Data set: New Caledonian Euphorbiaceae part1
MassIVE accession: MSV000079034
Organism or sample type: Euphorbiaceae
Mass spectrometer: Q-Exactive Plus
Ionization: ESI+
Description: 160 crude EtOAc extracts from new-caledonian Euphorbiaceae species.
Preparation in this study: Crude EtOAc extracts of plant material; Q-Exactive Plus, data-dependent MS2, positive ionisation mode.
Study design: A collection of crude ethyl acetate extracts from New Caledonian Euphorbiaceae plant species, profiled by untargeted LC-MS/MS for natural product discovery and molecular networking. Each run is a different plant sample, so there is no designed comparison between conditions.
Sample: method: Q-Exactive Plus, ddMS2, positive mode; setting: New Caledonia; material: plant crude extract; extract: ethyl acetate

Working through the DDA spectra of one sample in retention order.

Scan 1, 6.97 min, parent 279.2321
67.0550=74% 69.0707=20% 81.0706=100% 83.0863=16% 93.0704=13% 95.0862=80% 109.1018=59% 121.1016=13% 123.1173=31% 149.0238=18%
[M+H-H2O]+ of FA 18:2;O, C18H32O3; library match, given at the level the spectrum supports. The places of the oxygens and of any double bond are not determined.
Annotated peaks: 67.0550 = C5H7+; 69.0707 = C5H9+; 81.0706 = C6H9+; 83.0863 = C6H11+; 93.0704 = C7H9+; 95.0862 = C7H11+; 109.1018 = C8H13+

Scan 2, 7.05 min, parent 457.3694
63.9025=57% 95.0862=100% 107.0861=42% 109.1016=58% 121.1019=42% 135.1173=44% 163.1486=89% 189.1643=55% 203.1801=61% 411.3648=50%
Putatively Ursolic acid (C30H48O3, [M+H]+): CC1CCC2(C(=O)O)CCC3(C)C(=CCC4C5(C)CCC(O)C(C)(C)C5CCC43C)C2C1C Alternative with the same formula: Oleanolic acid (CC1(C)CCC2(C(=O)O)CCC3(C)C(=CCC4C5(C)CCC(O)C(C)(C)C5CCC43C)C2C1).
Annotated peaks: 95.0862 = C7H11+; 107.0861 = C8H11+; 109.1016 = C8H13+; 163.1486 = C12H19+; 189.1643 = C14H21+; 203.1801 = C15H23+

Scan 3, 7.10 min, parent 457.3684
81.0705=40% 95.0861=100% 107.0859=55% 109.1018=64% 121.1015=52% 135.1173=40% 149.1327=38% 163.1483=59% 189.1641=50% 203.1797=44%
Neutral formula C30H48O3 ([M+H]+); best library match Ursolic acid, SMILES CC1CCC2(C(=O)O)CCC3(C)C(=CCC4C5(C)CCC(O)C(C)(C)C5CCC43C)C2C1C. Regioisomers cannot be ruled out by MS2.
Annotated peaks: 81.0705 = C6H9+; 95.0861 = C7H11+; 107.0859 = C8H11+; 109.1018 = C8H13+; 149.1327 = C11H17+; 163.1483 = C12H19+; 189.1641 = C14H21+; 203.1797 = C15H23+

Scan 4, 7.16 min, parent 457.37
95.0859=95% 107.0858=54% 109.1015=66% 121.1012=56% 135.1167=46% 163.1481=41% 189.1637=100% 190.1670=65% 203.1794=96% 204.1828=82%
Tentative: Ursolic acid (C30H48O3, [M+H]+), CC1CCC2(C(=O)O)CCC3(C)C(=CCC4C5(C)CCC(O)C(C)(C)C5CCC43C)C2C1C, or a close isomer. Alternative with the same formula: Oleanolic acid (CC1(C)CCC2(C(=O)O)CCC3(C)C(=CCC4C5(C)CCC(O)C(C)(C)C5CCC43C)C2C1).
Annotated peaks: 95.0859 = C7H11+; 107.0858 = C8H11+; 109.1015 = C8H13+; 163.1481 = C12H19+; 189.1637 = C14H21+; 203.1794 = C15H23+

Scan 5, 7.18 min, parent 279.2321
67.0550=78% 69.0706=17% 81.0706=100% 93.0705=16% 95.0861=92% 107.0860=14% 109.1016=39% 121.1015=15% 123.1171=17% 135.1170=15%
FA 18:2;O, C18H32O3, [M+H-H2O]+ (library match). Only the carbons, unsaturation and extra oxygens of the chain are known.
Annotated peaks: 67.0550 = C5H7+; 69.0706 = C5H9+; 81.0706 = C6H9+; 93.0705 = C7H9+; 95.0861 = C7H11+; 107.0860 = C8H11+; 109.1016 = C8H13+

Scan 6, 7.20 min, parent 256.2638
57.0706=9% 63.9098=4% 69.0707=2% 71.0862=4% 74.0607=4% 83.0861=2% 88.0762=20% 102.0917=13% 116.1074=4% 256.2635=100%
Neutral formula C16H33NO ([M+H]+); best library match Palmitamide, SMILES CCCCCCCCCCCCCCCC(N)=O. Shorthand FA 16:0 amide. The spectrum does not place double bonds or branches.
Annotated peaks: 57.0706 = C4H9+; 69.0707 = C5H9+; 71.0862 = C5H11+; 74.0607 = C3H8NO+; 83.0861 = C6H11+; 88.0762 = C4H10NO+; 102.0917 = C5H12NO+; 116.1074 = C6H14NO+; 256.2635 = precursor

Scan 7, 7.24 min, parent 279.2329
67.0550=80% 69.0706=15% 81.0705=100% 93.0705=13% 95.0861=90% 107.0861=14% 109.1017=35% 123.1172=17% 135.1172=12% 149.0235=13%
FA 18:2;O, C18H32O3, [M+H-H2O]+ (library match). Only the carbons, unsaturation and extra oxygens of the chain are known.
Annotated peaks: 67.0550 = C5H7+; 69.0706 = C5H9+; 81.0705 = C6H9+; 93.0705 = C7H9+; 95.0861 = C7H11+; 107.0861 = C8H11+; 109.1017 = C8H13+

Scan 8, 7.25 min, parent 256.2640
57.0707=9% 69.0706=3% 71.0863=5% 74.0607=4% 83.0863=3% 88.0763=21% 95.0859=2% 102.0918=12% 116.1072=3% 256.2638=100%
[M+H]+, C16H33NO, CCCCCCCCCCCCCCCC(N)=O, Palmitamide [level 2] Branching and double-bond position are not determined by this spectrum.
Annotated peaks: 57.0707 = C4H9+; 69.0706 = C5H9+; 71.0863 = C5H11+; 74.0607 = C3H8NO+; 83.0863 = C6H11+; 88.0763 = C4H10NO+; 95.0859 = C7H11+; 102.0918 = C5H12NO+; 116.1072 = C6H14NO+; 256.2638 = precursor

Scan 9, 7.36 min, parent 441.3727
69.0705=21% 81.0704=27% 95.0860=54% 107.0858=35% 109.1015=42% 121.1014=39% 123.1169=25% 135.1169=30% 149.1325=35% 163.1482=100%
C30H48O2, [M+H]+: 22-Hydoxy-2-hopen-1-one or an isomer (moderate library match). CC(C)(O)C1CCC2(C)C1CCC1(C)C2CCC2C3(C)C(=O)C=CC(C)(C)C3CCC21C.
Annotated peaks: 69.0705 = C5H9+; 81.0704 = C6H9+; 95.0860 = C7H11+; 107.0858 = C8H11+; 109.1015 = C8H13+; 149.1325 = C11H17+; 163.1482 = C12H19+

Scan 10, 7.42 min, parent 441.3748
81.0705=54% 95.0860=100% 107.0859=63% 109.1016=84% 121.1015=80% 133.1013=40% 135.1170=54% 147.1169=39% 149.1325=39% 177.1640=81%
Tentative: 22-Hydoxy-2-hopen-1-one (C30H48O2, [M+H]+), CC(C)(O)C1CCC2(C)C1CCC1(C)C2CCC2C3(C)C(=O)C=CC(C)(C)C3CCC21C, or a close isomer. Alternative with the same formula: Soyaspongenol C (CC1(C)C=CC2(C)CCC3(C)C(=CCC4C5(C)CCC(O)C(C)(CO)C5CCC43C)C2C1).
Annotated peaks: 81.0705 = C6H9+; 95.0860 = C7H11+; 107.0859 = C8H11+; 109.1016 = C8H13+; 149.1325 = C11H17+; 177.1640 = C13H21+

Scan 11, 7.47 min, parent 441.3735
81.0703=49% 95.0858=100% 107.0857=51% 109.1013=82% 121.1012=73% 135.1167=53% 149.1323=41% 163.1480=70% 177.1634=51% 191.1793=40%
Tentative: 22-Hydoxy-2-hopen-1-one (C30H48O2, [M+H]+), CC(C)(O)C1CCC2(C)C1CCC1(C)C2CCC2C3(C)C(=O)C=CC(C)(C)C3CCC21C, or a close isomer.
Annotated peaks: 81.0703 = C6H9+; 95.0858 = C7H11+; 107.0857 = C8H11+; 109.1013 = C8H13+; 149.1323 = C11H17+; 163.1480 = C12H19+; 177.1634 = C13H21+; 191.1793 = C14H23+

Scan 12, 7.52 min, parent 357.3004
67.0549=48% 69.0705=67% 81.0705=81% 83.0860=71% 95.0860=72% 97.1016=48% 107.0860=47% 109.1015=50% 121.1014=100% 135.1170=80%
Lipid MG 18:1 (C21H40O4, [M+H]+), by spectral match.
Annotated peaks: 67.0549 = C5H7+; 69.0705 = C5H9+; 81.0705 = C6H9+; 83.0860 = C6H11+; 95.0860 = C7H11+; 97.1016 = C7H13+; 107.0860 = C8H11+; 109.1015 = C8H13+

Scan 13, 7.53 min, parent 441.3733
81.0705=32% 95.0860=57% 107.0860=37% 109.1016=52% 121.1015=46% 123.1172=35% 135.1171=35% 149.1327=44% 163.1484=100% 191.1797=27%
Formula C30H48O2, ion [M+H]+. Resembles 22-Hydoxy-2-hopen-1-one (C1=CC(=O)C2(C)C(CCC3(C)C2CCC2C4(C)CCC(C(C)(C)O)C4CCC23C)C1(C)C) but not peak for peak; possibly an isomer.
Annotated peaks: 81.0705 = C6H9+; 95.0860 = C7H11+; 107.0860 = C8H11+; 109.1016 = C8H13+; 149.1327 = C11H17+; 163.1484 = C12H19+; 191.1797 = C14H23+

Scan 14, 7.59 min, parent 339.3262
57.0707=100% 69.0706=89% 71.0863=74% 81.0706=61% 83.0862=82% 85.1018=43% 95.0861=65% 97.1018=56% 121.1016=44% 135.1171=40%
FA 22:1, C22H42O2, [M+H]+ (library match).
Annotated peaks: 57.0707 = C4H9+; 69.0706 = C5H9+; 71.0863 = C5H11+; 81.0706 = C6H9+; 83.0862 = C6H11+; 85.1018 = C6H13+; 95.0861 = C7H11+; 97.1018 = C7H13+

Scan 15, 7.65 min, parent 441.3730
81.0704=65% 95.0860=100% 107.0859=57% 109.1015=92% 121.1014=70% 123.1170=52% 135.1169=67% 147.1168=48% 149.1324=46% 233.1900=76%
Level 3: C30H48O2 | [M+H]+ | 22-Hydoxy-2-hopen-1-one or isomer | CC(C)(O)C1CCC2(C)C1CCC1(C)C2CCC2C3(C)C(=O)C=CC(C)(C)C3CCC21C.
Annotated peaks: 81.0704 = C6H9+; 95.0860 = C7H11+; 107.0859 = C8H11+; 109.1015 = C8H13+; 149.1324 = C11H17+; 233.1900 = C16H25O+

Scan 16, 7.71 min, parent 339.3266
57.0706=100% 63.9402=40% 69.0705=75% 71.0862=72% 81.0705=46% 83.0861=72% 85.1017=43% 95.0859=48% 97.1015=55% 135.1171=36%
FA 22:1, C22H42O2, [M+H]+ (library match).
Annotated peaks: 57.0706 = C4H9+; 69.0705 = C5H9+; 71.0862 = C5H11+; 81.0705 = C6H9+; 83.0861 = C6H11+; 85.1017 = C6H13+; 95.0859 = C7H11+; 97.1015 = C7H13+

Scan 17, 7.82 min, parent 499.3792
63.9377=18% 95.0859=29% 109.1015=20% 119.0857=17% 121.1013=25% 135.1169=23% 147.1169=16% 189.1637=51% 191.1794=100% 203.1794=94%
Ursolic acid 3-acetate, C32H50O4, [M+H]+, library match (level 2). SMILES CC(=O)OC1CCC2(C)C(CCC3(C)C2CC=C2C4C(C)C(C)CCC4(C(=O)O)CCC23C)C1(C)C Could also be Oleanolic acid 3-acetate (CC(=O)OC1CCC2(C)C(CCC3(C)C2CC=C2C4CC(C)(C)CCC4(C(=O)O)CCC23C)C1(C)C).
Annotated peaks: 95.0859 = C7H11+; 109.1015 = C8H13+; 119.0857 = C9H11+; 189.1637 = C14H21+; 191.1794 = C14H23+; 203.1794 = C15H23+

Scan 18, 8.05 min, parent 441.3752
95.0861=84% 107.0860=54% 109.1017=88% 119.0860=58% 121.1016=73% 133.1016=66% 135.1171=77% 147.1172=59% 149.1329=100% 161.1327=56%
[M+H]+ of C30H48O2. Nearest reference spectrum 22-Hydoxy-2-hopen-1-one, CC(C)(O)C1CCC2(C)C1CCC1(C)C2CCC2C3(C)C(=O)C=CC(C)(C)C3CCC21C; the fit is partial, so an isomer is as likely.
Annotated peaks: 95.0861 = C7H11+; 107.0860 = C8H11+; 109.1017 = C8H13+; 119.0860 = C9H11+; 149.1329 = C11H17+; 161.1327 = C12H17+

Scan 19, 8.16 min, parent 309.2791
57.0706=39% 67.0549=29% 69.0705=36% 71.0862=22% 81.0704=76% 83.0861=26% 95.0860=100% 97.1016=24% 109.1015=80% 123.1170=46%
Level 3: C20H36O2 | [M+H]+ | FA 20:2 or isomer. The chain is known only by its carbons and double bonds.
Annotated peaks: 67.0549 = C5H7+; 81.0704 = C6H9+; 83.0861 = C6H11+; 95.0860 = C7H11+; 97.1016 = C7H13+; 109.1015 = C8H13+

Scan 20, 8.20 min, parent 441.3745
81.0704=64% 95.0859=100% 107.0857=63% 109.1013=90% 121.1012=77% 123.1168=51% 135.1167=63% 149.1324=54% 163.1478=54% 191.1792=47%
Neutral formula C30H48O2 ([M+H]+); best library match 22-Hydoxy-2-hopen-1-one, SMILES CC(C)(O)C1CCC2(C)C1CCC1(C)C2CCC2C3(C)C(=O)C=CC(C)(C)C3CCC21C.
Annotated peaks: 81.0704 = C6H9+; 95.0859 = C7H11+; 107.0857 = C8H11+; 109.1013 = C8H13+; 149.1324 = C11H17+; 163.1478 = C12H19+; 191.1792 = C14H23+

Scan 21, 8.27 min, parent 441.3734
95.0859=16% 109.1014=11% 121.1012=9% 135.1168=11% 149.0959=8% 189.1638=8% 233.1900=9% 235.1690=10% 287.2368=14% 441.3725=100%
Level 2: 11-oxo-alpha-amyrin | C30H48O2 | [M+H]+ | CC1CCC2(C)CCC3(C)C(=CC(=O)C4C5(C)CCC(O)C(C)(C)C5CCC43C)C2C1C.
Annotated peaks: 95.0859 = C7H11+; 109.1014 = C8H13+; 149.0959 = C10H13O+; 189.1638 = C14H21+; 233.1900 = C16H25O+; 235.1690 = C15H23O2+; 287.2368 = C20H31O+; 441.3725 = precursor

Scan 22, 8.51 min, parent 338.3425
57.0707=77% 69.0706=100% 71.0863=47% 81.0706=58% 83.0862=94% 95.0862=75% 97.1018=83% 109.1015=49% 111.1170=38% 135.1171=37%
C22H43NO, seen as [M+H]+: FA 22:1 amide.
Annotated peaks: 57.0707 = C4H9+; 69.0706 = C5H9+; 71.0863 = C5H11+; 81.0706 = C6H9+; 83.0862 = C6H11+; 95.0862 = C7H11+; 97.1018 = C7H13+; 109.1015 = C8H13+; 111.1170 = C8H15+

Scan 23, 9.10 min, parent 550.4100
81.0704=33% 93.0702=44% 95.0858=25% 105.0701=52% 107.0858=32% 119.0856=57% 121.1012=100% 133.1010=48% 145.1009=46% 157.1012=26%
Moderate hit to alisol A 24-acetate, CC(=O)OC(C(O)CC(C)C1=C2CC(O)C3C4(C)CCC(=O)C(C)(C)C4CCC3(C)C2(C)CC1)C(C)(C)O; C32H52O6 as [M+NH4]+. The formula is firmer than the structure.
Annotated peaks: 81.0704 = C6H9+; 93.0702 = C7H9+; 95.0858 = C7H11+; 105.0701 = C8H9+; 107.0858 = C8H11+; 119.0856 = C9H11+; 145.1009 = C11H13+; 157.1012 = C12H13+

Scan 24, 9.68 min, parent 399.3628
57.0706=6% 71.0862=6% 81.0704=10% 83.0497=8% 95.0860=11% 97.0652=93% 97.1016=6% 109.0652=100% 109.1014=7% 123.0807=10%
Brassicasterol, C28H46O, [M+H]+, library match (level 2). SMILES CC(C)C(C)C=CC(C)C1CCC2C3CC=C4CC(O)CCC4(C)C3CCC12C.
Annotated peaks: 71.0862 = C5H11+; 81.0704 = C6H9+; 83.0497 = C5H7O+; 95.0860 = C7H11+; 97.0652 = C6H9O+; 97.1016 = C7H13+; 109.0652 = C7H9O+; 123.0807 = C8H11O+
